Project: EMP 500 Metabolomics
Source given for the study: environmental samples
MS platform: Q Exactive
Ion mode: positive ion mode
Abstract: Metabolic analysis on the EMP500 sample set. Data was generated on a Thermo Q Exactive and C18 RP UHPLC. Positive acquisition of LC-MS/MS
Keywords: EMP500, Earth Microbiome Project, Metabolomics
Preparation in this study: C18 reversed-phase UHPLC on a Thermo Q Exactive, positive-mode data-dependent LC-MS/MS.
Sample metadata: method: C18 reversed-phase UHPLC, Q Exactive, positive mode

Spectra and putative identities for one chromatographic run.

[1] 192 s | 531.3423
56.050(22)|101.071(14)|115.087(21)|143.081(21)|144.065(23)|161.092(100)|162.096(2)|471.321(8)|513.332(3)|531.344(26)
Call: Ion formula C30H47N2O6+; adduct and structure open. Estimated probability 0.99.
Peak formulas, by exact mass: m/z 56.050 C3H6N+; m/z 101.071 C4H9N2O+; m/z 115.087 C5H11N2O+; m/z 143.081 C6H11N2O2+; m/z 144.065 C6H10NO3+; m/z 161.092 C6H13N2O3+; m/z 471.321 C28H43N2O4+; m/z 531.344 precursor

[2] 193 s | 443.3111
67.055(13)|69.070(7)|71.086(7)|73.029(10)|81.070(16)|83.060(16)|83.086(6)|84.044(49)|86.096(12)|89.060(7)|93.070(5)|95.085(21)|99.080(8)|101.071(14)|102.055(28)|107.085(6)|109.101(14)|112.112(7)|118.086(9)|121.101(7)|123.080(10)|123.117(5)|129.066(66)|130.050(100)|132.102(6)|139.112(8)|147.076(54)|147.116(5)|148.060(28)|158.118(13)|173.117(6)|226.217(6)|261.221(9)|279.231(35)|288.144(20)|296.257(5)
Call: Ion C23H43N2O6+, likely [M+H]+ of C23H42N2O6; structure open. Estimated probability 0.91.
Peak formulas, by exact mass: m/z 67.055 C5H7+; m/z 69.070 C5H9+; m/z 71.086 C5H11+; m/z 73.029 C3H5O2+; m/z 81.070 C6H9+; m/z 83.060 C4H7N2+; m/z 83.086 C6H11+; m/z 84.044 C4H6NO+; m/z 86.096 C5H12N+; m/z 93.070 C7H9+; m/z 95.085 C7H11+; m/z 99.080 C6H11O+; m/z 101.071 C4H9N2O+; m/z 102.055 C4H8NO2+; m/z 107.085 C8H11+; m/z 109.101 C8H13+; m/z 112.112 C7H14N+; m/z 118.086 C5H12NO2+; m/z 121.101 C9H13+; m/z 123.080 C8H11O+; m/z 123.117 C9H15+; m/z 129.066 C5H9N2O2+; m/z 130.050 C5H8NO3+; m/z 132.102 C6H14NO2+; m/z 139.112 C9H15O+; m/z 147.076 C5H11N2O3+; m/z 147.116 C11H15+; m/z 148.060 C5H10NO4+; m/z 158.118 C8H16NO2+; m/z 173.117 C9H17O3+; m/z 226.217 C14H28NO+; m/z 261.221 C18H29O+; m/z 279.231 C18H31O2+; m/z 288.144 C13H22NO6+; m/z 296.257 C18H34NO2+

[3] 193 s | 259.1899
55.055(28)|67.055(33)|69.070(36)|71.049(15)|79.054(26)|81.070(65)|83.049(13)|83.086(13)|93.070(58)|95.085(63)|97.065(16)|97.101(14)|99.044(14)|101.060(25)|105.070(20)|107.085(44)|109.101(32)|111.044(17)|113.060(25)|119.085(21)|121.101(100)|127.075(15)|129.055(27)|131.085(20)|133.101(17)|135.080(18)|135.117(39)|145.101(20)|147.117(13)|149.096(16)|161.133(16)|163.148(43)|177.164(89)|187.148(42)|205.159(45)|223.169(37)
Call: Ion C14H27O4+, likely [M+H]+ of C14H26O4; structure open. Estimated probability 0.90.
Peak formulas, by exact mass: m/z 55.055 C4H7+; m/z 67.055 C5H7+; m/z 69.070 C5H9+; m/z 71.049 C4H7O+; m/z 79.054 C6H7+; m/z 81.070 C6H9+; m/z 83.049 C5H7O+; m/z 83.086 C6H11+; m/z 93.070 C7H9+; m/z 95.085 C7H11+; m/z 97.065 C6H9O+; m/z 97.101 C7H13+; m/z 99.044 C5H7O2+; m/z 101.060 C5H9O2+; m/z 105.070 C8H9+; m/z 107.085 C8H11+; m/z 109.101 C8H13+; m/z 111.044 C6H7O2+; m/z 113.060 C6H9O2+; m/z 119.085 C9H11+; m/z 121.101 C9H13+; m/z 127.075 C7H11O2+; m/z 129.055 C6H9O3+; m/z 131.085 C10H11+; m/z 133.101 C10H13+; m/z 135.080 C9H11O+; m/z 135.117 C10H15+; m/z 145.101 C11H13+; m/z 147.117 C11H15+; m/z 161.133 C12H17+; m/z 163.148 C12H19+; m/z 177.164 C13H21+; m/z 187.148 C14H19+; m/z 205.159 C14H21O+; m/z 223.169 C14H23O2+

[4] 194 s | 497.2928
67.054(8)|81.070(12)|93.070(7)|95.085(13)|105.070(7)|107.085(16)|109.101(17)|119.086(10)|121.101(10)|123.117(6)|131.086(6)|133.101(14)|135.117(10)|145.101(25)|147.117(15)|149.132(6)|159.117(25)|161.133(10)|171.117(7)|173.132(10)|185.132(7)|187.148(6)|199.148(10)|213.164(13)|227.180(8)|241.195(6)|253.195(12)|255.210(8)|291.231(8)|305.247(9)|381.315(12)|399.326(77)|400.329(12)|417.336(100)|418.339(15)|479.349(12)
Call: Putatively CARP toxin (C27H48O8S, [M+H-2H2O]+): CC(CCCC(CO)COS(=O)(=O)O)C1CCC2C3C(O)CC4CC(O)CCC4(C)C3CC(O)C12C.
Peak formulas, by exact mass: m/z 95.085 C7H11+; m/z 105.070 C8H9+; m/z 107.085 C8H11+; m/z 109.101 C8H13+; m/z 119.086 C9H11+; m/z 121.101 C9H13+; m/z 123.117 C9H15+; m/z 131.086 C10H11+; m/z 133.101 C10H13+; m/z 135.117 C10H15+; m/z 145.101 C11H13+; m/z 147.117 C11H15+; m/z 149.132 C11H17+; m/z 159.117 C12H15+; m/z 161.133 C12H17+; m/z 171.117 C13H15+; m/z 173.132 C13H17+; m/z 185.132 C14H17+; m/z 187.148 C14H19+; m/z 199.148 C15H19+; m/z 213.164 C16H21+; m/z 227.180 C17H23+; m/z 241.195 C18H25+; m/z 253.195 C19H25+; m/z 255.210 C19H27+; m/z 291.231 C19H31O2+; m/z 305.247 C20H33O2+; m/z 399.326 C27H43O2+; m/z 417.336 C27H45O3+

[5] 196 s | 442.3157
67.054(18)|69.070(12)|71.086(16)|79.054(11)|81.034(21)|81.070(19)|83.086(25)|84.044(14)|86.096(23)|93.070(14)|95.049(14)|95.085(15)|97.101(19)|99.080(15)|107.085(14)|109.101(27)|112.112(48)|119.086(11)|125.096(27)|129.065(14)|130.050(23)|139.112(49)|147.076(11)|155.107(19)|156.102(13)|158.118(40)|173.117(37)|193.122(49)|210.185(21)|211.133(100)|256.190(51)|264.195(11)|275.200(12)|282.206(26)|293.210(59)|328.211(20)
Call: Ion formula C24H44NO6+; adduct and structure open. Likely class: Carboxylic acids and derivatives. Estimated probability 0.95.
Peak formulas, by exact mass: m/z 67.054 C5H7+; m/z 69.070 C5H9+; m/z 71.086 C5H11+; m/z 79.054 C6H7+; m/z 81.034 C5H5O+; m/z 81.070 C6H9+; m/z 83.086 C6H11+; m/z 84.044 C4H6NO+; m/z 86.096 C5H12N+; m/z 93.070 C7H9+; m/z 95.049 C6H7O+; m/z 95.085 C7H11+; m/z 97.101 C7H13+; m/z 99.080 C6H11O+; m/z 107.085 C8H11+; m/z 109.101 C8H13+; m/z 112.112 C7H14N+; m/z 119.086 C9H11+; m/z 125.096 C8H13O+; m/z 130.050 C5H8NO3+; m/z 139.112 C9H15O+; m/z 155.107 C9H15O2+; m/z 156.102 C8H14NO2+; m/z 158.118 C8H16NO2+; m/z 173.117 C9H17O3+; m/z 193.122 C12H17O2+; m/z 210.185 C13H24NO+; m/z 211.133 C12H19O3+; m/z 256.190 C14H26NO3+; m/z 264.195 C16H26NO2+; m/z 282.206 C16H28NO3+; m/z 293.210 C18H29O3+; m/z 328.211 C17H30NO5+

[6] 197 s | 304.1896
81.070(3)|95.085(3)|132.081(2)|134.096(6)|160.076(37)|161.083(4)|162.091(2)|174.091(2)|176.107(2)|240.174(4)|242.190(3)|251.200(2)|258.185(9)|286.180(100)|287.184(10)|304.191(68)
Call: Ion formula C18H26NO3+; adduct and structure open. Estimated probability 0.99.
Peak formulas, by exact mass: m/z 134.096 C9H12N+; m/z 160.076 C10H10NO+; m/z 240.174 C17H22N+; m/z 258.185 C17H24NO+; m/z 286.180 C18H24NO2+; m/z 304.191 precursor

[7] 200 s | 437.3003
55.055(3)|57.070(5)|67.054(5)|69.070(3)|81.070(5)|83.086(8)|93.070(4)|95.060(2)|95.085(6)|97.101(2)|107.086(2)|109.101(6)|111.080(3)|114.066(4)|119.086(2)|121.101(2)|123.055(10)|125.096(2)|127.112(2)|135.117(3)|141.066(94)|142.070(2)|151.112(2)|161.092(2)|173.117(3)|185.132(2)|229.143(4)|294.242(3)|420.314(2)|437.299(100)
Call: Formula C24H40N2O5 ([M+H]+), rings plus double bonds: 6. No structure assigned.
Peak formulas, by exact mass: m/z 57.070 C4H9+; m/z 67.054 C5H7+; m/z 81.070 C6H9+; m/z 83.086 C6H11+; m/z 95.085 C7H11+; m/z 109.101 C8H13+; m/z 123.055 C6H7N2O+; m/z 141.066 C6H9N2O2+; m/z 437.299 precursor

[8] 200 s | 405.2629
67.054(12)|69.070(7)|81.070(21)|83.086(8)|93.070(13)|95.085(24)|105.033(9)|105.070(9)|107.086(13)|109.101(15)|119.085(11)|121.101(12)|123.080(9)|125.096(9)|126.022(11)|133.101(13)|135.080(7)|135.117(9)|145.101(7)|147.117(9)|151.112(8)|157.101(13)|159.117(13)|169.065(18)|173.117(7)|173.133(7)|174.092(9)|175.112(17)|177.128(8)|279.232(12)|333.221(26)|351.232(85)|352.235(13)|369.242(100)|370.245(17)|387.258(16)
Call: Ion C24H37O5+, likely [M+H]+ of C24H36O5; structure open. Estimated probability 0.87.
Candidates for C24H36O5 [M+H]+, with the chance of each: 7% 6,7-diketolithocholic acid, CC(CCC(=O)O)C1CCC2C3C(=O)C(=O)C4CC(O)CCC4(C)C3CCC12C; 4% 2beta,3beta-Dihydroxy-6-oxo-5alpha-chol-7-en-24-oic acid, CC(CCC(=O)O)C1CCC2C3=CC(=O)C4CC(O)C(O)CC4(C)C3CCC21C; 89% none of these
Peak formulas, by exact mass: m/z 67.054 C5H7+; m/z 69.070 C5H9+; m/z 81.070 C6H9+; m/z 83.086 C6H11+; m/z 93.070 C7H9+; m/z 95.085 C7H11+; m/z 105.033 C7H5O+; m/z 105.070 C8H9+; m/z 107.086 C8H11+; m/z 109.101 C8H13+; m/z 119.085 C9H11+; m/z 121.101 C9H13+; m/z 123.080 C8H11O+; m/z 125.096 C8H13O+; m/z 133.101 C10H13+; m/z 135.080 C9H11O+; m/z 135.117 C10H15+; m/z 145.101 C11H13+; m/z 147.117 C11H15+; m/z 151.112 C10H15O+; m/z 157.101 C12H13+; m/z 159.117 C12H15+; m/z 169.065 C12H9O+; m/z 173.117 C9H17O3+; m/z 173.133 C13H17+; m/z 175.112 C12H15O+; m/z 177.128 C12H17O+; m/z 279.232 C18H31O2+; m/z 333.221 C24H29O+; m/z 351.232 C24H31O2+; m/z 369.242 C24H33O3+

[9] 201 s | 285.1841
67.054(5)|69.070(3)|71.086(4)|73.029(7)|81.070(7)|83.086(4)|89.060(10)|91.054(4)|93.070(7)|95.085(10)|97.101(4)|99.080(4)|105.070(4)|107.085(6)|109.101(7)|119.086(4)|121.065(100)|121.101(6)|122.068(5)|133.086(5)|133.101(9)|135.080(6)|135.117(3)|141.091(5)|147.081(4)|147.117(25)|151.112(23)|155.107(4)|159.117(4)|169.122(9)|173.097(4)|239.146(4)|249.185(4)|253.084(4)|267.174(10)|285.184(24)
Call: [M+H]+ of C19H24O2. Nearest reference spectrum Androsta-1,4-Dien-3,17-Dione, CC12C=CC(=O)C=C1CCC1C2CCC2(C)C(=O)CCC12; the fit is partial, so an isomer is as likely.
Peak formulas, by exact mass: m/z 81.070 C6H9+; m/z 91.054 C7H7+; m/z 93.070 C7H9+; m/z 95.085 C7H11+; m/z 105.070 C8H9+; m/z 107.085 C8H11+; m/z 109.101 C8H13+; m/z 121.065 C8H9O+; m/z 133.101 C10H13+; m/z 135.080 C9H11O+; m/z 147.081 C10H11O+; m/z 147.117 C11H15+; m/z 151.112 C10H15O+; m/z 159.117 C12H15+; m/z 173.097 C12H13O+; m/z 267.174 C19H23O+; m/z 285.184 precursor

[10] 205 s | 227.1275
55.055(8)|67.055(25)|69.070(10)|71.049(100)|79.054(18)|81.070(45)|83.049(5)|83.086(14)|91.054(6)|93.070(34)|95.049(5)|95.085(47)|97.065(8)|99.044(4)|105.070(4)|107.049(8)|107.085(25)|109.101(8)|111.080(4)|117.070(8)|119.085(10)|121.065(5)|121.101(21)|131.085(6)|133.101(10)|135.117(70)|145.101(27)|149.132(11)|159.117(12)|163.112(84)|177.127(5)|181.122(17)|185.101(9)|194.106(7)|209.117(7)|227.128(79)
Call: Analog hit: Dodecanedioic acid | O=C(O)CCCCCCCCCCC(=O)O | [M+H]+ | delta -4.0313 | -H4. 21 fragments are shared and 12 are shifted. Ion C12H19O4+, neutral C12H18O4. The link is tentative.
Peak formulas, by exact mass: m/z 55.055 C4H7+; m/z 67.055 C5H7+; m/z 69.070 C5H9+; m/z 71.049 C4H7O+; m/z 79.054 C6H7+; m/z 81.070 C6H9+; m/z 83.049 C5H7O+; m/z 83.086 C6H11+; m/z 91.054 C7H7+; m/z 93.070 C7H9+; m/z 95.049 C6H7O+; m/z 95.085 C7H11+; m/z 97.065 C6H9O+; m/z 105.070 C8H9+; m/z 107.049 C7H7O+; m/z 107.085 C8H11+; m/z 109.101 C8H13+; m/z 111.080 C7H11O+; m/z 117.070 C9H9+; m/z 119.085 C9H11+; m/z 121.065 C8H9O+; m/z 121.101 C9H13+; m/z 131.085 C10H11+; m/z 133.101 C10H13+; m/z 135.117 C10H15+; m/z 145.101 C11H13+; m/z 149.132 C11H17+; m/z 163.112 C11H15O+; m/z 181.122 C11H17O2+; m/z 209.117 C12H17O3+; m/z 227.128 precursor

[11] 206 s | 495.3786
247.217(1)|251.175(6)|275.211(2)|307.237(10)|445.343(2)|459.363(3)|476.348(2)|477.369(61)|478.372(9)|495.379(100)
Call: Ion formula C28H51N2O5+; adduct and structure open. Estimated probability 0.94.
Peak formulas, by exact mass: m/z 251.175 C14H23N2O2+; m/z 307.237 C18H31N2O2+; m/z 477.369 C28H49N2O4+; m/z 495.379 precursor

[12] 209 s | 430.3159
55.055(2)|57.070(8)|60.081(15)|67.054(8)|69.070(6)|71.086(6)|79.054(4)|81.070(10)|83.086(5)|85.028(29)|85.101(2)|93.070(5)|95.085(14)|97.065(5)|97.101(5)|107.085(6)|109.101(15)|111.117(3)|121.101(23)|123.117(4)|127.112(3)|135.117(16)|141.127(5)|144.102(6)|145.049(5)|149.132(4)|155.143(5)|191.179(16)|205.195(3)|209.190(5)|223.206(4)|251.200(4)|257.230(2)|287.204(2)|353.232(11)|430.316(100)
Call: Lipid: CAR 16:1;O2 (C23H43NO6, [M+H]+).
Peak formulas, by exact mass: m/z 55.055 C4H7+; m/z 57.070 C4H9+; m/z 60.081 C3H10N+; m/z 67.054 C5H7+; m/z 69.070 C5H9+; m/z 71.086 C5H11+; m/z 79.054 C6H7+; m/z 81.070 C6H9+; m/z 83.086 C6H11+; m/z 85.028 C4H5O2+; m/z 85.101 C6H13+; m/z 93.070 C7H9+; m/z 95.085 C7H11+; m/z 97.065 C6H9O+; m/z 97.101 C7H13+; m/z 107.085 C8H11+; m/z 109.101 C8H13+; m/z 111.117 C8H15+; m/z 121.101 C9H13+; m/z 123.117 C9H15+; m/z 127.112 C8H15O+; m/z 135.117 C10H15+; m/z 141.127 C9H17O+; m/z 144.102 C7H14NO2+; m/z 145.049 C6H9O4+; m/z 149.132 C11H17+; m/z 155.143 C10H19O+; m/z 191.179 C14H23+; m/z 205.195 C15H25+; m/z 209.190 C14H25O+; m/z 223.206 C15H27O+; m/z 251.200 C16H27O2+; m/z 353.232 C20H33O5+; m/z 430.316 precursor

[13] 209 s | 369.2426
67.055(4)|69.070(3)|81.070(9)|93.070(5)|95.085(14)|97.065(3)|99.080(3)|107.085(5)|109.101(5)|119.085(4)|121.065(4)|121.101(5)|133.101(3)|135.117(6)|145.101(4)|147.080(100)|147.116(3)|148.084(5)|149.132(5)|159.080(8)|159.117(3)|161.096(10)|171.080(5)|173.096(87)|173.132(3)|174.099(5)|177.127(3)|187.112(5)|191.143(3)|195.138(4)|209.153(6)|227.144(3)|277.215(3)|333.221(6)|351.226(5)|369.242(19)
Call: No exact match. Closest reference: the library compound, CC(CCCO)C1CCC2C3C(O)CC4=CC(=O)C=CC4(C)C3CCC12C ([M+H-H2O]+ 355.2632), shifted by +13.9793 (+O -H2). (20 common, 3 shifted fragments) Ion formula C24H33O3+. Probably CH2 oxidized to a carbonyl; the site is not known. The link is tentative.
Peak formulas, by exact mass: m/z 95.085 C7H11+; m/z 107.085 C8H11+; m/z 109.101 C8H13+; m/z 119.085 C9H11+; m/z 121.065 C8H9O+; m/z 121.101 C9H13+; m/z 133.101 C10H13+; m/z 135.117 C10H15+; m/z 145.101 C11H13+; m/z 147.080 C10H11O+; m/z 149.132 C11H17+; m/z 159.080 C11H11O+; m/z 161.096 C11H13O+; m/z 171.080 C12H11O+; m/z 173.096 C12H13O+; m/z 177.127 C12H17O+; m/z 187.112 C13H15O+; m/z 191.143 C13H19O+; m/z 227.144 C16H19O+; m/z 369.242 precursor

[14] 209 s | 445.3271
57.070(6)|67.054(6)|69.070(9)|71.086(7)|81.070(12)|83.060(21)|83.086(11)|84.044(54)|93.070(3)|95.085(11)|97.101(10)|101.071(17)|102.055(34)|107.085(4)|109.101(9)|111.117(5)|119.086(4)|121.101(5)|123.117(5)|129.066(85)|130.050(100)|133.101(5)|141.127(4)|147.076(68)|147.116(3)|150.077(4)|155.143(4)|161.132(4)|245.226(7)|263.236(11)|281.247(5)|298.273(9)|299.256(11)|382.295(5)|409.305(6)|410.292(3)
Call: Ion C23H45N2O6+, likely [M+H]+ of C23H44N2O6; structure open. Estimated probability 0.96.
Peak formulas, by exact mass: m/z 57.070 C4H9+; m/z 67.054 C5H7+; m/z 69.070 C5H9+; m/z 71.086 C5H11+; m/z 81.070 C6H9+; m/z 83.060 C4H7N2+; m/z 83.086 C6H11+; m/z 84.044 C4H6NO+; m/z 95.085 C7H11+; m/z 97.101 C7H13+; m/z 101.071 C4H9N2O+; m/z 102.055 C4H8NO2+; m/z 107.085 C8H11+; m/z 109.101 C8H13+; m/z 111.117 C8H15+; m/z 121.101 C9H13+; m/z 123.117 C9H15+; m/z 129.066 C5H9N2O2+; m/z 130.050 C5H8NO3+; m/z 133.101 C10H13+; m/z 147.076 C5H11N2O3+; m/z 263.236 C18H31O+; m/z 281.247 C18H33O2+; m/z 298.273 C18H36NO2+; m/z 299.256 C18H35O3+; m/z 382.295 C22H40NO4+; m/z 409.305 C23H41N2O4+

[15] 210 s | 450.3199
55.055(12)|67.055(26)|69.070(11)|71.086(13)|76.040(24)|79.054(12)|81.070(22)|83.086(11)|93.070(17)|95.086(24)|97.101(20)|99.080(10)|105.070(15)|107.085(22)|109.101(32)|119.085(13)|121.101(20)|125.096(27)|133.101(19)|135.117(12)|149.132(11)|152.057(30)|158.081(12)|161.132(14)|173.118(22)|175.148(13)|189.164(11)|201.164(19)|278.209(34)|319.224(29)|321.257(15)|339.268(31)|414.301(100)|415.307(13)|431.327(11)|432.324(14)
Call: Level 3: C26H43NO5 | [M+H]+ | Glycoursodeoxycholic acid or isomer | CC(CCC(=O)NCC(=O)O)C1CCC2C3C(O)CC4CC(O)CCC4(C)C3CCC12C Could also be glycodeoxycholic acid (CC(CCC(=O)NCC(=O)O)C1CCC2C3CCC4CC(O)CCC4(C)C3CC(O)C12C).
Peak formulas, by exact mass: m/z 55.055 C4H7+; m/z 67.055 C5H7+; m/z 69.070 C5H9+; m/z 76.040 C2H6NO2+; m/z 79.054 C6H7+; m/z 81.070 C6H9+; m/z 83.086 C6H11+; m/z 93.070 C7H9+; m/z 95.086 C7H11+; m/z 105.070 C8H9+; m/z 107.085 C8H11+; m/z 109.101 C8H13+; m/z 119.085 C9H11+; m/z 121.101 C9H13+; m/z 133.101 C10H13+; m/z 135.117 C10H15+; m/z 149.132 C11H17+; m/z 158.081 C7H12NO3+; m/z 161.132 C12H17+; m/z 175.148 C13H19+; m/z 189.164 C14H21+; m/z 201.164 C15H21+; m/z 321.257 C24H33+; m/z 339.268 C24H35O+; m/z 414.301 C26H40NO3+

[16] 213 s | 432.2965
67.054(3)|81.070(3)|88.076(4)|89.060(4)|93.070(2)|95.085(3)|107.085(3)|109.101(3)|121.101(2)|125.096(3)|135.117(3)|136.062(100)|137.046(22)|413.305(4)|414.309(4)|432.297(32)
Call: Ion C23H38N5O3+, likely [M+H]+ of C23H37N5O3; structure open. Estimated probability 0.90.
Candidates for C23H37N5O3 [M+H]+, with the chance of each: 6% 10-(6-aminopurin-9-yl)-8-oxooctadecanoic acid, CCCCCCCCC(CC(=O)CCCCCCC(=O)O)n1cnc2c(N)ncnc21; 6% O=C(O)CCCCCCCCCCCCCCCCC(=O)Nc1ncnc2nc[nH]c12 (in silico); 3% 9-(6-aminopurin-9-yl)-8-oxooctadecanoic acid, CCCCCCCCCC(C(=O)CCCCCCC(=O)O)n1cnc2c(N)ncnc21; 85% none of these
Peak formulas, by exact mass: m/z 136.062 C5H6N5+; m/z 137.046 C5H5N4O+; m/z 432.297 precursor

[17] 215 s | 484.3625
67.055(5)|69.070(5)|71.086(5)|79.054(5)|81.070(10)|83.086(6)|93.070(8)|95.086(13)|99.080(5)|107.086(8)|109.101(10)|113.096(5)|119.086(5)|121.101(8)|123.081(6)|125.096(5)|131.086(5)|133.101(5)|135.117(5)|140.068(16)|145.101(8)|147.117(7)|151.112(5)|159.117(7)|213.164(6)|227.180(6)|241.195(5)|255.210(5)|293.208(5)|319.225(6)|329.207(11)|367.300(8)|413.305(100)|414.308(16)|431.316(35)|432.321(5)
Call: Level 3: related to the [M+NH4]+ ion of trihydroxycholestanoic acid, CC(CCCC(C)C1CCC2C3C(O)CC4CC(O)CCC4(C)C3CC(O)C12C)C(=O)O, with +O (+15.9949 Da). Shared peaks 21, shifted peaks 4. Formula C27H46O6, [M+NH4]+. The link is tentative.
Peak formulas, by exact mass: m/z 81.070 C6H9+; m/z 93.070 C7H9+; m/z 95.086 C7H11+; m/z 107.086 C8H11+; m/z 109.101 C8H13+; m/z 113.096 C7H13O+; m/z 119.086 C9H11+; m/z 121.101 C9H13+; m/z 123.081 C8H11O+; m/z 125.096 C8H13O+; m/z 131.086 C10H11+; m/z 133.101 C10H13+; m/z 135.117 C10H15+; m/z 145.101 C11H13+; m/z 147.117 C11H15+; m/z 151.112 C10H15O+; m/z 159.117 C12H15+; m/z 213.164 C16H21+; m/z 227.180 C17H23+; m/z 241.195 C18H25+; m/z 255.210 C19H27+; m/z 413.305 C27H41O3+; m/z 431.316 C27H43O4+

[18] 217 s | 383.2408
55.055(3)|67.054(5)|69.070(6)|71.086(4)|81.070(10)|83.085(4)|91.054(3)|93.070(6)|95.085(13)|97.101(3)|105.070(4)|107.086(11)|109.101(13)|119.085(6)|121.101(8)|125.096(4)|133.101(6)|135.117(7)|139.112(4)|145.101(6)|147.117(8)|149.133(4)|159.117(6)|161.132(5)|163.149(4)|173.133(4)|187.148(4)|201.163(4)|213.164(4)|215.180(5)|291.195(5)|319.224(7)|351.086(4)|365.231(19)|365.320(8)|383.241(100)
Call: Ion formula probably C21H35O6+. Another ion of the same compound would help confirm this. Estimated probability 0.77.
Peak formulas, by exact mass: m/z 55.055 C4H7+; m/z 67.054 C5H7+; m/z 69.070 C5H9+; m/z 71.086 C5H11+; m/z 81.070 C6H9+; m/z 83.085 C6H11+; m/z 91.054 C7H7+; m/z 93.070 C7H9+; m/z 95.085 C7H11+; m/z 97.101 C7H13+; m/z 105.070 C8H9+; m/z 107.086 C8H11+; m/z 109.101 C8H13+; m/z 119.085 C9H11+; m/z 121.101 C9H13+; m/z 125.096 C8H13O+; m/z 133.101 C10H13+; m/z 135.117 C10H15+; m/z 139.112 C9H15O+; m/z 145.101 C11H13+; m/z 147.117 C11H15+; m/z 149.133 C11H17+; m/z 159.117 C12H15+; m/z 161.132 C12H17+; m/z 163.149 C12H19+; m/z 173.133 C13H17+; m/z 187.148 C14H19+; m/z 201.163 C15H21+; m/z 215.180 C16H23+; m/z 291.195 C18H27O3+; m/z 365.231 C21H33O5+; m/z 383.241 precursor
